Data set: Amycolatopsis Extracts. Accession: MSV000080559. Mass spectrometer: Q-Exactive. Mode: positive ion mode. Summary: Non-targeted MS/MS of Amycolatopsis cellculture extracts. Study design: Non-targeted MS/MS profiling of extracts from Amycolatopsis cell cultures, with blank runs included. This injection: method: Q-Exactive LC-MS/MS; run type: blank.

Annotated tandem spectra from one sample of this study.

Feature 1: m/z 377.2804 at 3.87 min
"78.038","4.6" "88.039","10.8"(C3H6NO2+) "234.185","51.1"(C15H24NO+ (C7H13NO2 lost)) "246.185","100.0"(C16H24NO+ (C6H13NO2 lost)) "286.225","5.6" "377.280","79.1"(precursor)
ID: Likely formula C22H36N2O3 ([M+H]+, ion C22H37N2O3+). Class: Carboxylic acids and derivatives. (p = 0.99)

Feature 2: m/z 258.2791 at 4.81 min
"80.955","3.1" "83.086","26.7"(C6H11+ (C10H25NO lost)) "84.081","3.9" "85.102","4.6"(C6H13+ (C10H23NO lost)) "97.101","28.3"(C7H13+ (C9H23NO lost)) "102.076","3.8" "111.117","14.6"(C8H15+ (C8H21NO lost)) "169.086","3.2" "233.766","3.1" "240.269","100.0"(C16H34N+ (H2O lost)) "258.279","59.8"(precursor)
ID: Likely formula C16H35NO ([M+H]+, ion C16H36NO+). (p = 0.98).
Ranked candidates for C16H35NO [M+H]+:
  1-aminohexadecan-2-ol, CCCCCCCCCCCCCCC(O)CN: 30%
  something else: 70%

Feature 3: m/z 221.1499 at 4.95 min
"84.081","100.0"(C5H10N+ (C4H11NO4 lost)) "90.977","11.5" "95.086","3.7" "101.107","1.7" "103.039","3.5" "111.092","2.3" "129.102","18.9"(C6H13N2O+ (C3H8O3 lost)) "130.086","13.5"(C6H12NO2+ (C3H9NO2 lost)) "163.903","1.7" "172.789","1.7" "186.112","13.0"(C9H16NO3+ (H2O + NH3 lost)) "203.139","8.4"(C9H19N2O3+ (H2O lost)) "204.123","22.0"(C9H18NO4+ (NH3 lost)) "221.149","17.2"(precursor)
ID: Likely formula C9H20N2O4 ([M+H]+, ion C9H21N2O4+). Class: Carboxylic acids and derivatives. (p = 1.00).
Ranked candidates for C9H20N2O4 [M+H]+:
  2,3-dihydroxypropyl (2S)-2,6-diaminohexanoate, NCCCCC(N)C(=O)OCC(O)CO: 17%
  something else: 83%

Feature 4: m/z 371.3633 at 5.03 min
"84.081","100.0"(C5H10N+) "95.050","2.1" "101.059","2.0" "111.044","2.4" "115.087","2.5" "124.087","2.3" "129.055","3.2" "129.102","17.5"(C6H13N2O+) "130.087","27.7"(C6H12NO2+) "306.221","2.2" "354.337","51.8"(C22H44NO2+ (NH3 lost)) "371.364","26.2"(precursor)
ID: Ion formula probably C22H47N2O2+. (p = 0.74)

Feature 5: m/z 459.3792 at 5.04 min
"81.070","2.0" "83.086","3.0" "84.081","71.2"(C5H10N+) "85.101","2.5" "95.086","3.2" "97.101","2.0" "101.107","1.7" "109.101","2.4" "129.102","24.5"(C6H13N2O+) "204.124","2.3" "313.273","100.0"(C19H37O3+ (C6H14N2O2 lost)) "323.159","2.7" "442.353","14.6"(C25H48NO5+ (NH3 lost)) "459.380","38.4"(precursor)
ID: Ion formula probably C25H51N2O5+. (p = 0.80)

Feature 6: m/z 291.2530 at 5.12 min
"77.987","3.3" "83.086","3.4" "85.101","58.8"(C6H13+) "89.060","100.0" "133.086","24.0" "151.097","56.3"(C6H15O4+ (C10H20 lost)) "249.185","39.0"
ID: Likely formula C16H34O4 ([M+H]+, ion C16H35O4+). (p = 0.96).
Ranked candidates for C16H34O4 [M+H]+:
  2-[2-(2-decoxyethoxy)ethoxy]ethanol, CCCCCCCCCCOCCOCCOCCO: 27%
  2-[2-[2-(8-methylnonoxy)ethoxy]ethoxy]ethanol, CC(C)CCCCCCCOCCOCCOCCO: 4%
  something else: 69%

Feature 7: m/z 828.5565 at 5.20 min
"81.070","13.9"(C6H9+) "83.086","8.8"(C6H11+) "85.101","8.4"(C6H13+) "95.086","23.7"(C7H11+) "97.102","7.9"(C7H13+) "109.101","11.5"(C8H13+) "111.117","2.8" "123.117","2.3" "246.141","2.2" "331.910","2.7" "543.621","2.2" "551.504","100.0"(C35H67O4+) "642.263","2.7" "687.628","10.1"
ID: Fragments are those of a phosphatidylinositol. Mass fits PI 32:0, C41H79O13P, as [M+NH4]+.

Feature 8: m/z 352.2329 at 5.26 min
"81.070","13.7"(C6H9+) "83.086","13.0"(C6H11+) "85.065","1.6" "99.081","14.2"(C6H11O+) "103.039","17.9"(C4H7O3+) "113.096","4.8"(C7H13O+) "123.117","26.9"(C9H15+) "125.133","2.2" "153.127","2.2" "155.143","86.4"(C10H19O+ (C6H15NO6 lost)) "173.154","9.6"(C10H21O2+ (C6H13NO5 lost)) "185.154","100.0"(C11H21O2+ (C5H13NO5 lost)) "203.165","4.8"(C11H23O3+ (C5H11NO4 lost)) "215.165","9.7"(C12H23O3+ (C4H11NO4 lost))
ID: Likely formula C16H30O7 ([M+NH4]+, ion C16H34NO7+). (p = 0.99)
